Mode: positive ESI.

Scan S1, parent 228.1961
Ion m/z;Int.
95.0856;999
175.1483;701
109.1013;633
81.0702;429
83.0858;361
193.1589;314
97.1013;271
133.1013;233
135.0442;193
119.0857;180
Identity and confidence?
The ion is C13H26NO2+. Likely class: Fatty Acyls. Observed at 503 s.
Peak assignments: 81.0702 C6H9+ | 83.0858 C6H11+ | 95.0856 C7H11+ | 97.1013 C7H13+ | 109.1013 C8H13+ | 119.0857 C9H11+ | 133.1013 C10H13+ (C3H13NO2 lost) | 175.1483 C13H19+ (2 H2O + NH3 lost) | 193.1589 C13H21O+ (H2O + NH3 lost)

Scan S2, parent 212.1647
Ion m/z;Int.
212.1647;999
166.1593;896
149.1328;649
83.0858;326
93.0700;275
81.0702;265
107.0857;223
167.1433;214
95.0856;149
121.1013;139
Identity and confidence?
The ion is C12H22NO2+. Observed at 503 s.
Peak assignments: 81.0702 C6H9+ | 83.0858 C6H11+ | 93.0700 C7H9+ | 95.0856 C7H11+ | 107.0857 C8H11+ | 149.1328 C11H17+ (CH5NO2 lost) | 166.1593 C11H20N+ (CH2O2 lost) | 167.1433 C11H19O+ (CH3NO lost) | 212.1647 C12H22NO2+ (precursor)

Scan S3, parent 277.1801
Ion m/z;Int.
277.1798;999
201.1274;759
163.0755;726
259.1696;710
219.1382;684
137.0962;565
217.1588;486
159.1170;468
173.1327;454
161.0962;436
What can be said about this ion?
The ion is C17H25O3+. Observed at 504 s.
Peak assignments: 137.0962 C9H13O+ | 159.1170 C12H15+ | 161.0962 C11H13O+ | 163.0755 C10H11O2+ | 173.1327 C13H17+ | 201.1274 C14H17O+ (C3H8O2 lost) | 217.1588 C15H21O+ (C2H4O2 lost) | 219.1382 C14H19O2+ (C3H6O lost) | 259.1696 C17H23O2+ (H2O lost) | 277.1798 C17H25O3+ (precursor)

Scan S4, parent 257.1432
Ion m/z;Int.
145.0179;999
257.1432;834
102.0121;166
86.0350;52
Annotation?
Likely formula C11H20N4OS ([M+H]+, ion C11H21N4OS+). Observed at 504 s.

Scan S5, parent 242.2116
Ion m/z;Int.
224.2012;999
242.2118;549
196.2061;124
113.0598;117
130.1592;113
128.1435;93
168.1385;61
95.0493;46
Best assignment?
Likely formula C14H27NO2 ([M+H]+, ion C14H28NO2+). Observed at 508 s.
Peak assignments: 95.0493 C6H7O+ | 113.0598 C6H9O2+ | 128.1435 C8H18N+ | 130.1592 C8H20N+ | 168.1385 C10H18NO+ (C4H10O lost) | 196.2061 C13H26N+ (CH2O2 lost) | 224.2012 C14H26NO+ (H2O lost) | 242.2118 C14H28NO2+ (precursor)

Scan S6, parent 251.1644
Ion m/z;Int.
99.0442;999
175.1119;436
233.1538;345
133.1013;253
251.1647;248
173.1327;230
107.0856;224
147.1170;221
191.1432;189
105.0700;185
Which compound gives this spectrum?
The ion is C15H23O3+. Observed at 509 s.
Peak assignments: 99.0442 C5H7O2+ | 105.0700 C8H9+ | 107.0856 C8H11+ | 133.1013 C10H13+ | 147.1170 C11H15+ | 173.1327 C13H17+ (C2H6O3 lost) | 175.1119 C12H15O+ (C3H8O2 lost) | 191.1432 C13H19O+ (C2H4O2 lost) | 233.1538 C15H21O2+ (H2O lost) | 251.1647 C15H23O3+ (precursor)

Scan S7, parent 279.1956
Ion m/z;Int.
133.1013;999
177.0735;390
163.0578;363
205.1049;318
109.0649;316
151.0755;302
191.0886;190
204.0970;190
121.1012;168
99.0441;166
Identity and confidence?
The ion is C17H27O3+. Observed at 512 s.
Peak assignments: 99.0441 C5H7O2+ | 109.0649 C7H9O+ | 133.1013 C10H13+ | 151.0755 C9H11O2+

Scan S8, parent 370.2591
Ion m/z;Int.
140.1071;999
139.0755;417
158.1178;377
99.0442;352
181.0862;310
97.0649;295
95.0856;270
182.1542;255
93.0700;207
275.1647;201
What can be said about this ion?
The ion is C20H36NO5+. Observed at 513 s.
Peak assignments: 93.0700 C7H9+ | 95.0856 C7H11+ | 97.0649 C6H9O+ | 99.0442 C5H7O2+ | 139.0755 C8H11O2+ | 158.1178 C8H16NO2+ | 181.0862 C10H13O3+ | 182.1542 C11H20NO+ | 275.1647 C17H23O3+ (C3H13NO2 lost)

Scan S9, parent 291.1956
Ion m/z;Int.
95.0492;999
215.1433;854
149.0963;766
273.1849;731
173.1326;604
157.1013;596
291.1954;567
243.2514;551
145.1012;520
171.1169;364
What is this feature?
The ion is C18H27O3+. Observed at 515 s.
Peak assignments: 95.0492 C6H7O+ | 145.1012 C11H13+ | 149.0963 C10H13O+ | 157.1013 C12H13+ | 171.1169 C13H15+ | 173.1326 C13H17+ | 215.1433 C15H19O+ (C3H8O2 lost) | 273.1849 C18H25O2+ (H2O lost) | 291.1954 C18H27O3+ (precursor)

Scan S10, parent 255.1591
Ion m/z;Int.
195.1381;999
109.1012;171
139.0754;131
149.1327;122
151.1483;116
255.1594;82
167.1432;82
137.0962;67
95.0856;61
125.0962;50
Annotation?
The ion is C14H23O4+. Observed at 516 s.
Peak assignments: 95.0856 C7H11+ | 109.1012 C8H13+ | 125.0962 C8H13O+ | 137.0962 C9H13O+ | 139.0754 C8H11O2+ | 149.1327 C11H17+ | 151.1483 C11H19+ | 167.1432 C11H19O+ (C3H4O3 lost) | 195.1381 C12H19O2+ (C2H4O2 lost) | 255.1594 C14H23O4+ (precursor)

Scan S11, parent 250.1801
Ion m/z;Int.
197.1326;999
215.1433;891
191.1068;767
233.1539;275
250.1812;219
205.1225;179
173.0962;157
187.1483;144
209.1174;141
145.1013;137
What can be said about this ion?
Likely formula C15H20O2 ([M+NH4]+, ion C15H24NO2+). Observed at 520 s.
Peak assignments: 145.1013 C11H13+ | 173.0962 C12H13O+ (C3H11NO lost) | 187.1483 C14H19+ (CH5NO2 lost) | 191.1068 C12H15O2+ (C3H9N lost) | 197.1326 C15H17+ (2 H2O + NH3 lost) | 205.1225 C13H17O2+ (C2H7N lost) | 215.1433 C15H19O+ (H2O + NH3 lost) | 233.1539 C15H21O2+ (NH3 lost) | 250.1812 C15H24NO2+ (precursor)

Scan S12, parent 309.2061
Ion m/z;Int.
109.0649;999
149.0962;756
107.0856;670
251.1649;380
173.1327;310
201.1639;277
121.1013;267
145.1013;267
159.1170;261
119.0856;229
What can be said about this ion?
The ion is C18H29O4+. Observed at 521 s.
Peak assignments: 107.0856 C8H11+ | 109.0649 C7H9O+ | 119.0856 C9H11+ | 145.1013 C11H13+ | 149.0962 C10H13O+ | 159.1170 C12H15+ | 173.1327 C13H17+ | 201.1639 C15H21+ | 251.1649 C15H23O3+ (C3H6O lost)

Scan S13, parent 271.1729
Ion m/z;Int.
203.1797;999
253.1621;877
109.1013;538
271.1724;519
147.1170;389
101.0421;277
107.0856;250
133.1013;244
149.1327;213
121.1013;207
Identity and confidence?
The ion is C15H27O2S+. Observed at 522 s.
Peak assignments: 101.0421 C5H9S+ | 107.0856 C8H11+ | 109.1013 C8H13+ | 133.1013 C10H13+ | 147.1170 C11H15+ | 149.1327 C11H17+ | 203.1797 C15H23+ (H4O2S lost) | 253.1621 C15H25OS+ (H2O lost) | 271.1724 C15H27O2S+ (precursor)

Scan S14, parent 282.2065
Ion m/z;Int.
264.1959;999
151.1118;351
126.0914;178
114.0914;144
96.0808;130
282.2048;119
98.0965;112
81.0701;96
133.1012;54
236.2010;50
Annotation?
The ion is C16H28NO3+. Observed at 523 s.
Peak assignments: 81.0701 C6H9+ | 96.0808 C6H10N+ | 98.0965 C6H12N+ | 114.0914 C6H12NO+ | 126.0914 C7H12NO+ | 133.1012 C10H13+ | 151.1118 C10H15O+ | 236.2010 C15H26NO+ (CH2O2 lost) | 264.1959 C16H26NO2+ (H2O lost) | 282.2048 C16H28NO3+ (precursor)

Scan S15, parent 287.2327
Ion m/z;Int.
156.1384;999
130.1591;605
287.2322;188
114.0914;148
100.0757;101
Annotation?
Likely formula C15H30N2O3 ([M+H]+, ion C15H31N2O3+). Observed at 524 s.
Peak assignments: 100.0757 C5H10NO+ | 114.0914 C6H12NO+ | 130.1591 C8H20N+ | 156.1384 C9H18NO+ | 287.2322 C15H31N2O3+ (precursor)

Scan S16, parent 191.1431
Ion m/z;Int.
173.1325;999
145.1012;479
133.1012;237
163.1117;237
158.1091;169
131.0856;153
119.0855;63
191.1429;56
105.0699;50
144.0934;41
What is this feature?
The ion is C13H19O+. Observed at 525 s.
Peak assignments: 105.0699 C8H9+ (C5H10O lost) | 119.0855 C9H11+ (C4H8O lost) | 131.0856 C10H11+ (C3H8O lost) | 133.1012 C10H13+ (C3H6O lost) | 145.1012 C11H13+ (C2H6O lost) | 158.1091 C12H14+• | 163.1117 C11H15O+ (C2H4 lost) | 173.1325 C13H17+ (H2O lost) | 191.1429 C13H19O+ (precursor)

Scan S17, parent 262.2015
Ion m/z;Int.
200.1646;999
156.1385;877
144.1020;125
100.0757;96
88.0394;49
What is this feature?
The ion is C13H28NO4+. Observed at 526 s.
Peak assignments: 88.0394 C3H6NO2+ | 100.0757 C5H10NO+ | 144.1020 C7H14NO2+ | 156.1385 C9H18NO+ | 200.1646 C11H22NO2+ (C2H6O2 lost)

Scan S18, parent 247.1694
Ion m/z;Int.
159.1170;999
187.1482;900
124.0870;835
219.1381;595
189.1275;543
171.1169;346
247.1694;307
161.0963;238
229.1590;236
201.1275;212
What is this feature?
The ion is C16H23O2+. Observed at 527 s.
Peak assignments: 159.1170 C12H15+ (C4H8O2 lost) | 161.0963 C11H13O+ (C5H10O lost) | 171.1169 C13H15+ (C3H8O2 lost) | 187.1482 C14H19+ (C2H4O2 lost) | 189.1275 C13H17O+ (C3H6O lost) | 201.1275 C14H17O+ (C2H6O lost) | 219.1381 C14H19O2+ (C2H4 lost) | 229.1590 C16H21O+ (H2O lost) | 247.1694 C16H23O2+ (precursor)

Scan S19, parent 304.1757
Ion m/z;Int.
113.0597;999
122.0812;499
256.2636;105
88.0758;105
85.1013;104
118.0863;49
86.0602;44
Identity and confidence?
The ion is C14H26NO6+. Observed at 528 s.
Peak assignments: 85.1013 C6H13+ | 113.0597 C6H9O2+

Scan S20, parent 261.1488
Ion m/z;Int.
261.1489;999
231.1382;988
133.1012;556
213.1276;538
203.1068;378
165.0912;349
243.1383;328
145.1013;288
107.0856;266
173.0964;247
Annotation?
The ion is C16H21O3+. Observed at 530 s.
Peak assignments: 107.0856 C8H11+ | 133.1012 C10H13+ | 145.1013 C11H13+ | 165.0912 C10H13O2+ (C6H8O lost) | 173.0964 C12H13O+ (C4H8O2 lost) | 203.1068 C13H15O2+ (C3H6O lost) | 213.1276 C15H17O+ (CH4O2 lost) | 231.1382 C15H19O2+ (CH2O lost) | 243.1383 C16H19O2+ (H2O lost) | 261.1489 C16H21O3+ (precursor)

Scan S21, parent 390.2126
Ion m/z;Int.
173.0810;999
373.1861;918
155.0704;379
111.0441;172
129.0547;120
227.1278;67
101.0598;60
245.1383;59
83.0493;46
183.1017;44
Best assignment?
Likely formula C18H28O8 ([M+NH4]+, ion C18H32NO8+). Likely class: Carboxylic acids and derivatives. Observed at 531 s.
Candidates for C18H28O8 [M+NH4]+, with the chance of each: O=C1CCCCC(=O)OCCOC(=O)CCCCC(=O)OCCCCO1 (in silico) 0.11 | something else 0.89
Peak assignments: 83.0493 C5H7O+ | 101.0598 C5H9O2+ | 111.0441 C6H7O2+ | 129.0547 C6H9O3+ | 155.0704 C8H11O3+ | 173.0810 C8H13O4+ | 183.1017 C10H15O3+ | 227.1278 C12H19O4+ | 245.1383 C12H21O5+ | 373.1861 C18H29O8+ (NH3 lost)

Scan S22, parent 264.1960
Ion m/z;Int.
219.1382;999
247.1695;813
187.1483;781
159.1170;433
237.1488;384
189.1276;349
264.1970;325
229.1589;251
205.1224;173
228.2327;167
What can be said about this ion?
The ion is C16H26NO2+. Observed at 532 s.
Peak assignments: 159.1170 C12H15+ | 187.1483 C14H19+ (C2H7NO2 lost) | 189.1276 C13H17O+ (C3H9NO lost) | 205.1224 C13H17O2+ (C3H9N lost) | 219.1382 C14H19O2+ (C2H7N lost) | 229.1589 C16H21O+ (H2O + NH3 lost) | 247.1695 C16H23O2+ (NH3 lost) | 264.1970 C16H26NO2+ (precursor)

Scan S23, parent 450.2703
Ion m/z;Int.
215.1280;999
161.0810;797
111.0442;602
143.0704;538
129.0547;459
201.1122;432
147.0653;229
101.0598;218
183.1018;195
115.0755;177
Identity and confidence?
Likely formula C21H36O9 ([M+NH4]+, ion C21H40NO9+). Observed at 533 s.
Peak assignments: 101.0598 C5H9O2+ | 111.0442 C6H7O2+ | 115.0755 C6H11O2+ | 129.0547 C6H9O3+ | 143.0704 C7H11O3+ | 147.0653 C6H11O4+ | 161.0810 C7H13O4+ | 183.1018 C10H15O3+ | 201.1122 C10H17O4+ | 215.1280 C11H19O4+

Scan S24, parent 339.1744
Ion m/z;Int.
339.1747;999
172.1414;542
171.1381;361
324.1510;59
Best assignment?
No annotation. Observed at 533 s.

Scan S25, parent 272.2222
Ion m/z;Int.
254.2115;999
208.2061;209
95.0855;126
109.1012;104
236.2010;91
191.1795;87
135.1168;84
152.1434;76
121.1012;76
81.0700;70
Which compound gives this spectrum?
Likely formula C15H29NO3 ([M+H]+, ion C15H30NO3+). Observed at 533 s.
Candidates for C15H29NO3 [M+H]+, with the chance of each: 15-amino-15-oxopentadecanoic acid, NC(=O)CCCCCCCCCCCCCC(=O)O (in silico) 0.16 | something else 0.84
Peak assignments: 81.0700 C6H9+ | 95.0855 C7H11+ | 109.1012 C8H13+ | 135.1168 C10H15+ | 152.1434 C10H18N+ | 191.1795 C14H23+ (CH7NO3 lost) | 208.2061 C14H26N+ (CH2O2 + H2O lost) | 236.2010 C15H26NO+ (2 H2O lost) | 254.2115 C15H28NO2+ (H2O lost)

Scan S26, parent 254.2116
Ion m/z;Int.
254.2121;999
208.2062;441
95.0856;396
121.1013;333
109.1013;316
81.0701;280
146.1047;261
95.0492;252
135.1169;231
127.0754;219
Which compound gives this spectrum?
The ion is C15H28NO2+. Observed at 535 s.
Peak assignments: 81.0701 C6H9+ | 95.0492 C6H7O+ | 95.0856 C7H11+ | 109.1013 C8H13+ | 127.0754 C7H11O2+ | 135.1169 C10H15+ | 208.2062 C14H26N+ (CH2O2 lost) | 254.2121 C15H28NO2+ (precursor)

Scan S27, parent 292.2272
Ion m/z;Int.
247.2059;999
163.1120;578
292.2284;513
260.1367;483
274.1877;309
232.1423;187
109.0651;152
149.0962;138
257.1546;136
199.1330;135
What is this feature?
The ion is C18H30NO2+. Observed at 540 s.
Peak assignments: 109.0651 C7H9O+ | 149.0962 C10H13O+ | 163.1120 C11H15O+ | 247.2059 C17H27O+ (CH3NO lost) | 292.2284 C18H30NO2+ (precursor)

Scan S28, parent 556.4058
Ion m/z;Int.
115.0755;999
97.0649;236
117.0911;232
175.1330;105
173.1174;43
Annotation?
Likely formula C27H54O10 ([M+NH4]+, ion C27H58NO10+). Observed at 540 s.
Peak assignments: 97.0649 C6H9O+ | 115.0755 C6H11O2+ | 117.0911 C6H13O2+ | 173.1174 C9H17O3+ | 175.1330 C9H19O3+

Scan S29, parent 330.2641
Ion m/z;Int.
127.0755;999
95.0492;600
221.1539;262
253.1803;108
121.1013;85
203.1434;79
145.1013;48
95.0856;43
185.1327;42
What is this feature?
Likely formula C18H32O4 ([M+NH4]+, ion C18H36NO4+). Observed at 541 s.
Peak assignments: 95.0492 C6H7O+ | 95.0856 C7H11+ | 127.0755 C7H11O2+ | 145.1013 C11H13+ | 253.1803 C15H25O3+ (C3H11NO lost)

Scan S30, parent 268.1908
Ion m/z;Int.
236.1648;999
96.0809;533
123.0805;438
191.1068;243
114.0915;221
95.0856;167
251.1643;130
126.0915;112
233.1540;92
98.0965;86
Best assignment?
The ion is C15H26NO3+. Observed at 541 s.
Peak assignments: 95.0856 C7H11+ | 96.0809 C6H10N+ | 98.0965 C6H12N+ | 114.0915 C6H12NO+ | 126.0915 C7H12NO+ | 191.1068 C12H15O2+ (C3H11NO lost) | 233.1540 C15H21O2+ (H2O + NH3 lost) | 236.1648 C14H22NO2+ (CH4O lost) | 251.1643 C15H23O3+ (NH3 lost)

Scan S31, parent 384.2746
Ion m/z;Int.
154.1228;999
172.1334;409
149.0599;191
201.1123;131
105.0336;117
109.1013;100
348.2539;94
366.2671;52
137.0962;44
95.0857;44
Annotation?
Likely formula C21H37NO5 ([M+H]+, ion C21H38NO5+). Observed at 542 s.
Peak assignments: 95.0857 C7H11+ | 105.0336 C7H5O+ | 109.1013 C8H13+ | 137.0962 C9H13O+ | 149.0599 C9H9O2+ | 154.1228 C9H16NO+ | 172.1334 C9H18NO2+ | 201.1123 C10H17O4+ | 348.2539 C21H34NO3+ (2 H2O lost)

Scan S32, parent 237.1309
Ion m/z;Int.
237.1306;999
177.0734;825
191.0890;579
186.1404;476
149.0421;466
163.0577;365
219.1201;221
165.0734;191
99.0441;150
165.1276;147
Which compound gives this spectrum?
The ion is C14H21OS+. Observed at 543 s.
Peak assignments: 149.0421 C9H9S+ (C5H12O lost) | 163.0577 C10H11S+ (C4H10O lost) | 165.0734 C10H13S+ (C4H8O lost) | 165.1276 C11H17O+ (C3H4S lost) | 177.0734 C11H13S+ (C3H8O lost) | 186.1404 C14H18+• | 191.0890 C12H15S+ (C2H6O lost) | 219.1201 C14H19S+ (H2O lost) | 237.1306 C14H21OS+ (precursor)

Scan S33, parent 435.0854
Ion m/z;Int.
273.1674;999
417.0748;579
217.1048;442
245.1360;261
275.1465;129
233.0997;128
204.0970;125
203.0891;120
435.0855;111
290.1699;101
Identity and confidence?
Unknown. Observed at 545 s.

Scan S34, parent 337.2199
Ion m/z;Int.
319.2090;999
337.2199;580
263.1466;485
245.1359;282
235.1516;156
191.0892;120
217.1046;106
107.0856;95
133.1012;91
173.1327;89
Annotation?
Formula only (level 4): ion C20H33O2S+; adduct uncertain. Observed at 547 s.
Peak assignments: 107.0856 C8H11+ | 133.1012 C10H13+ | 173.1327 C13H17+ | 191.0892 C12H15S+ | 235.1516 C15H23S+ | 263.1466 C16H23OS+ (C4H10O lost) | 319.2090 C20H31OS+ (H2O lost) | 337.2199 C20H33O2S+ (precursor)

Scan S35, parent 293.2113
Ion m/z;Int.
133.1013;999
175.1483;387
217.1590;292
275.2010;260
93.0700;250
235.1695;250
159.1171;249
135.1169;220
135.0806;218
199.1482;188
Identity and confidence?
The ion is C18H29O3+. Observed at 550 s.
Peak assignments: 93.0700 C7H9+ | 133.1013 C10H13+ | 135.0806 C9H11O+ | 135.1169 C10H15+ | 159.1171 C12H15+ | 175.1483 C13H19+ | 199.1482 C15H19+ (C3H10O3 lost) | 217.1590 C15H21O+ (C3H8O2 lost) | 235.1695 C15H23O2+ (C3H6O lost) | 275.2010 C18H27O2+ (H2O lost)

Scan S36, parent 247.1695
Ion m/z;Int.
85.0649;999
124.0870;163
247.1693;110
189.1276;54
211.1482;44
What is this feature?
The ion is C16H23O2+. Observed at 550 s.
Peak assignments: 85.0649 C5H9O+ | 189.1276 C13H17O+ (C3H6O lost) | 211.1482 C16H19+ (2 H2O lost) | 247.1693 C16H23O2+ (precursor)

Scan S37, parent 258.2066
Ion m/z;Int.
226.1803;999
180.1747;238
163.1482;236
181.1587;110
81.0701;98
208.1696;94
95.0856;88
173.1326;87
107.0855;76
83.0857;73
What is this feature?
The ion is C14H28NO3+. Observed at 551 s.
Peak assignments: 81.0701 C6H9+ | 83.0857 C6H11+ | 95.0856 C7H11+ | 107.0855 C8H11+ | 163.1482 C12H19+ (C2H9NO3 lost) | 173.1326 C13H17+ (CH11NO3 lost) | 180.1747 C12H22N+ (C2H6O3 lost) | 181.1587 C12H21O+ (C2H7NO2 lost) | 208.1696 C13H22NO+ (CH6O2 lost) | 226.1803 C13H24NO2+ (CH4O lost)

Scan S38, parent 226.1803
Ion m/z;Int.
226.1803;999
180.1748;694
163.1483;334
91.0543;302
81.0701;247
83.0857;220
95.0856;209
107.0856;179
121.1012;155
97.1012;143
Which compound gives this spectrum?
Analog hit: Brassylic acid | O=C(O)CCCCCCCCCCCC(=O)O | [M+H-H2O]+ | delta -0.9840 | +HN -O. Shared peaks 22, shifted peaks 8. Ion formula C13H24NO2+. Likely change: O replaced by NH (such as acid to amide). Treat the relationship as a lead only. Possibly an in-source product of S37. Observed at 551 s.
Peak assignments: 81.0701 C6H9+ | 83.0857 C6H11+ | 91.0543 C7H7+ | 95.0856 C7H11+ | 97.1012 C7H13+ | 107.0856 C8H11+ | 163.1483 C12H19+ (CH5NO2 lost) | 180.1748 C12H22N+ (CH2O2 lost) | 226.1803 C13H24NO2+ (precursor)

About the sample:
Source given for the study: environmental samples
Acquired on: Q Exactive
Study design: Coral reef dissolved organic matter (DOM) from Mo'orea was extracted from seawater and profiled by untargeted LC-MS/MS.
Sample metadata: method: Q Exactive LC-MS/MS, PPL extract; setting: coral reef, Mo'orea; material: seawater DOM (PPL extract)
Dataset: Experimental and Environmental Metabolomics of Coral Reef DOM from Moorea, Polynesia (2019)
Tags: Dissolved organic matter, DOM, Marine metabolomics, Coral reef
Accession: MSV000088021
